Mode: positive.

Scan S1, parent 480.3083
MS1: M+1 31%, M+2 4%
strong (>30%): 104.1067 [C5H14NO+] 119.0853 [C9H11+] 184.0731 [C5H15NO4P+]
medium (5-30%): 86.0963 [C5H12N+] 462.2987 480.3088 [C23H47NO7P+ precursor]
weak (<5%): 81.9907 120.0885 122.0548 135.0799 258.1114 297.2430 409.0692 435.1810
-> [M+H]+ of LPC 15:1, C23H46NO7P (rule-based lipid annotation). tR 1.8 min. CE 30.

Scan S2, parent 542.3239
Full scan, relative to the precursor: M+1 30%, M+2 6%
strong (>30%): 104.1069 [C5H14NO+] 184.0733 [C5H15NO4P+]
medium (5-30%): 86.0963 [C5H12N+] 524.3135 [C28H47NO6P+ (H2O lost)] 542.3237 [C28H49NO7P+ precursor]
weak (<5%): 124.9996
-> lysophosphatidylcholine; LPC 20:5; C28H48NO7P; [M+H]+. tR 1.8 min. CE 30.

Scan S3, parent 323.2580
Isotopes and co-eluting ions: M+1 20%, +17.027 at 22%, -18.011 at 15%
strong (>30%): 127.1114 [C8H15O+] 179.1429 [C12H19O+] 323.2579 [C20H35O3+ precursor]
medium (5-30%): 59.0492 [C3H7O+] 83.0490 [C5H7O+] 95.0855 [C7H11+] 109.1015 [C8H13+] 121.1016 [C9H13+] 135.1171 [C10H15+] 137.1324 [C10H17+] 161.1331 [C12H17+] 181.1224 [C11H17O2+] 197.1535 [C12H21O2+] 305.2484
-> Ion formula C20H35O3+; adduct and structure open. Estimated probability 1.00. tR 1.8 min. CE 30.

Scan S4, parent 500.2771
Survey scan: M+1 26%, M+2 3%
strong (>30%): 359.2578 [C23H35O3+]
medium (5-30%): 67.0541 [C5H7+] 79.0541 [C6H7+] 81.0697 [C6H9+] 91.0540 [C7H7+] 93.0696 [C7H9+] 95.0853 [C7H11+] 107.0852 [C8H11+] 119.0852 [C9H11+] 121.1009 [C9H13+] 129.0544 [C6H9O3+] 131.0853 [C10H11+] 145.1009 [C11H13+] 201.1635 [C15H21+]
-> LPE 20:5, C25H42NO7P, [M+H]+; lysophosphatidylethanolamine by its class-specific fragments. tR 1.9 min. CE 30.

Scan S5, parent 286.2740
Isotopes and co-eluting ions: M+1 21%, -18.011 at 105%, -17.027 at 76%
strong (>30%): 268.2635 [C17H34NO+ (H2O lost)]
medium (5-30%): 57.0698 [C4H9+] 73.0254 109.1012 [C8H13+] 174.0311 230.0939 238.2542 250.2532 [C17H32N+ (2 H2O lost)]
-> Likely formula C17H35NO2 ([M+H]+, ion C17H36NO2+). Estimated probability 0.98. tR 1.9 min. CE 30.

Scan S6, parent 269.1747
strong (>30%): 50.9654 69.0700 [C5H9+] 83.0852 [C6H11+] 95.0854 [C7H11+] 109.1010 [C8H13+] 121.1010 [C9H13+] 123.1172 [C9H15+] 137.1333 [C10H17+] 149.1325 [C11H17+] 151.1487 [C11H19+] 163.1485 [C12H19+] 188.2258 238.2576
-> Ion formula C15H25O4+; adduct and structure open. Estimated probability 0.97. tR 1.9 min. CE 30.
Structure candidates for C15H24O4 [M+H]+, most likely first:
bis[(E)-hex-2-enyl] propanedioate, CCCC=CCOC(=O)CC(=O)OCC=CCCC, p=6%
9-prop-2-enoyloxynonyl prop-2-enoate, C=CC(=O)OCCCCCCCCCOC(=O)C=C, p=4%
other, p=90%

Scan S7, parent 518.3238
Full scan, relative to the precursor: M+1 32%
strong (>30%): 104.1068 [C5H14NO+] 184.0732 [C5H15NO4P+]
medium (5-30%): 86.0962 [C5H12N+] 500.3144 518.3235 [C26H49NO7P+ precursor]
-> lysophosphatidylcholine; LPC 18:3; C26H48NO7P; [M+H]+. The chain is known only by its carbons and double bonds. tR 1.9 min. CE 30.

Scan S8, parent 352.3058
strong (>30%): 57.0700 [C4H9+] 71.0856 [C5H11+] 74.0963 85.1013 [C6H13+] 89.0592 97.0647 [C6H9O+] 123.0804 [C8H11O+] 133.0857 195.1224 [C8H19O5+] 309.6772 335.2815
-> Ion formula C18H42NO5+; adduct and structure open. Estimated probability 0.98. tR 2.0 min. CE 30.

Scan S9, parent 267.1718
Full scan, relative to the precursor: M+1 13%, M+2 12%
strong (>30%): 98.9840 [H4O4P+]
medium (5-30%): 155.0468 [C4H12O4P+]
weak (<5%): 135.1173 211.1099
-> Best structure, with high confidence: Tributyl phosphate, CCCCOP(=O)(OCCCC)OCCCC (C12H27O4P, [M+H]+). Likely class: Organic phosphoric acids and derivatives. Estimated probability 0.90. tR 2.0 min. CE 30.
Structure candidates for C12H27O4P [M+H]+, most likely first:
Tributyl phosphate, CCCCOP(=O)(OCCCC)OCCCC, p=90%
other, p=10%

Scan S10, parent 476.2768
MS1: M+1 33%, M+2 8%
strong (>30%): 335.2578 [C21H35O3+]
medium (5-30%): 67.0542 [C5H7+] 79.0540 [C6H7+] 81.0697 [C6H9+] 93.0699 [C7H9+] 95.0859 [C7H11+] 107.0856 [C8H11+] 109.1012 [C8H13+] 111.0799 [C7H11O+] 121.1017 [C9H13+] 163.1478 [C12H19+] 243.2128 298.2025 336.2662 [C17H39NO3P+]
-> [M+H]+ of LPE 18:3, C23H42NO7P (rule-based lipid annotation). Double-bond position and branching are not determined. tR 2.0 min. CE 30.

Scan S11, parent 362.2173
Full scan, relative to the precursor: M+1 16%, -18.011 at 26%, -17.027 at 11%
strong (>30%): 57.0336 [C3H5O+] 95.0853 [C7H11+] 97.0646 [C6H9O+] 99.0438 [C5H7O2+] 101.0591 [C5H9O2+] 111.0805 [C7H11O+] 113.0592 [C6H9O2+] 169.8725 233.1730 320.9384
-> Ion formula C17H32NO7+; adduct and structure open. Estimated probability 0.97. tR 2.0 min. CE 30.
Structure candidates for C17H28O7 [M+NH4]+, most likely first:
[6-oxo-6-(2-prop-2-enoyloxyethoxy)hexyl] 6-hydroxyhexanoate, C=CC(=O)OCCOC(=O)CCCCCOC(=O)CCCCCO, p=11%
C=CC(=O)OCCCOC(C1COC(C)(C)O1)C1COC(C)(C)O1, p=4%
other, p=85%

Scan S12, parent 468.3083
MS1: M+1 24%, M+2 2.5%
strong (>30%): 104.1067 [C5H14NO+] 184.0731 [C5H15NO4P+]
medium (5-30%): 86.0965 [C5H12N+] 450.3003 468.3076 [C22H47NO7P+ precursor]
weak (<5%): 89.0597 133.0856 285.2435
-> LPC 14:0, C22H46NO7P, [M+H]+; lysophosphatidylcholine by its class-specific fragments. tR 2.0 min. CE 30.

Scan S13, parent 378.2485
strong (>30%): 57.0334 [C3H5O+] 97.0646 [C6H9O+] 98.9311 99.0442 [C5H7O2+] 100.1117 101.0602 [C5H9O2+] 113.0597 [C6H9O2+] 123.0799 [C8H11O+] 131.0702 [C6H11O3+] 141.0903 [C8H13O2+] 196.2233
-> Ion formula C18H36NO7+; adduct and structure open. Estimated probability 0.98. tR 2.1 min. CE 30.

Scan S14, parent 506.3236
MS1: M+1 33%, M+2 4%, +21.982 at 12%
strong (>30%): 104.1067 [C5H14NO+] 184.0732 [C5H15NO4P+]
medium (5-30%): 86.0962 [C5H12N+] 88.1120 [C5H14N+] 488.3171 506.3225 [C25H49NO7P+ precursor]
weak (<5%): 97.0644 101.0595 113.0594 115.0760
-> Fragments are those of a lysophosphatidylcholine. Mass fits LPC 17:2, C25H48NO7P, as [M+H]+. Double-bond position and branching are not determined. tR 2.1 min. CE 30.

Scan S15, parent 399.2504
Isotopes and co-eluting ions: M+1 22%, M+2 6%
strong (>30%): 57.0698 [C4H9+] 101.0961 [C6H13O+] 199.0731 [C6H16O5P+]
medium (5-30%): 55.0540 [C4H7+] 83.0855 [C6H11+] 85.0283 [C4H5O2+] 143.0102 [C2H8O5P+] 218.0237 220.0822 299.1613 [C12H28O6P+]
-> Best structure, with high confidence: Tri(butoxyethyl)phosphate, CCCCOCCOP(=O)(OCCOCCCC)OCCOCCCC (C18H39O7P, [M+H]+). Likely class: Organic phosphoric acids and derivatives. Estimated probability 0.94. tR 2.1 min. CE 30.
Structure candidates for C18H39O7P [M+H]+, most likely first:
Tri(butoxyethyl)phosphate, CCCCOCCOP(=O)(OCCOCCCC)OCCOCCCC, p=94%
other, p=6%

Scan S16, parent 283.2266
strong (>30%): 95.0855 [C7H11+] 109.1010 [C8H13+] 123.1191 165.1637 [C12H21+] 171.9377
-> Ion formula C17H31O3+; adduct and structure open. Estimated probability 0.95. tR 2.1 min. CE 30.
Structure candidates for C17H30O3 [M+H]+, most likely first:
[(4E)-5,9-dimethyldeca-4,8-dienyl] 2-methylpropyl carbonate, CC(C)=CCCC(C)=CCCCOC(=O)OCC(C)C, p=9%
CC=CCCC(C)=CCCC(C)OC(=O)OCC(C)C, p=6%
other, p=85%

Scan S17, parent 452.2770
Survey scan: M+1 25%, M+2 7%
strong (>30%): 311.2574 [C19H35O3+]
medium (5-30%): 53.9631 88.1115 [C5H14N+] 99.0441 [C5H7O2+] 123.1171 [C9H15+] 133.0862 [C6H13O3+]
weak (<5%): 68.9611 122.0665 183.0419 [C5H12O5P+]
-> Fragments are those of a lysophosphatidylethanolamine. Mass fits LPE 16:1, C21H42NO7P, as [M+H]+. tR 2.2 min. CE 30.

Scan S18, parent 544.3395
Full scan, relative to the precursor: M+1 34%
strong (>30%): 104.1068 [C5H14NO+] 184.0732 [C5H15NO4P+]
medium (5-30%): 86.0963 [C5H12N+] 526.3286 [C28H49NO6P+ (H2O lost)] 544.3394 [C28H51NO7P+ precursor]
-> lysophosphatidylcholine; LPC 20:4; C28H50NO7P; [M+H]+. Double-bond position and branching are not determined. tR 2.2 min. CE 30.

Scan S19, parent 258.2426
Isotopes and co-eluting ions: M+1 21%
strong (>30%): 62.0599 [C2H8NO+]
medium (5-30%): 102.9439 113.0592 [C6H9O2+] 123.1174 [C9H15+] 241.2167 [C15H29O2+ (NH3 lost)] 258.2435 [C15H32NO2+ precursor]
-> [M+H]+ of NAE 13:0, C15H31NO2 (rule-based lipid annotation). Branching and the place of the chain on the backbone are not determined. tR 2.2 min. CE 30.

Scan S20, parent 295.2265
strong (>30%): 109.1017 [C8H13+] 123.1167 [C9H15+]
medium (5-30%): 121.1012 [C9H13+] 127.1112 [C8H15O+] 269.7728
-> Ion formula C18H31O3+; adduct and structure open. Estimated probability 0.97. tR 2.2 min. CE 30.

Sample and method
MS platform: Thermo Orbitrap ID-X Tribrid
Run type: pooled QC
Method: positive mode lipidomics, C18
Sample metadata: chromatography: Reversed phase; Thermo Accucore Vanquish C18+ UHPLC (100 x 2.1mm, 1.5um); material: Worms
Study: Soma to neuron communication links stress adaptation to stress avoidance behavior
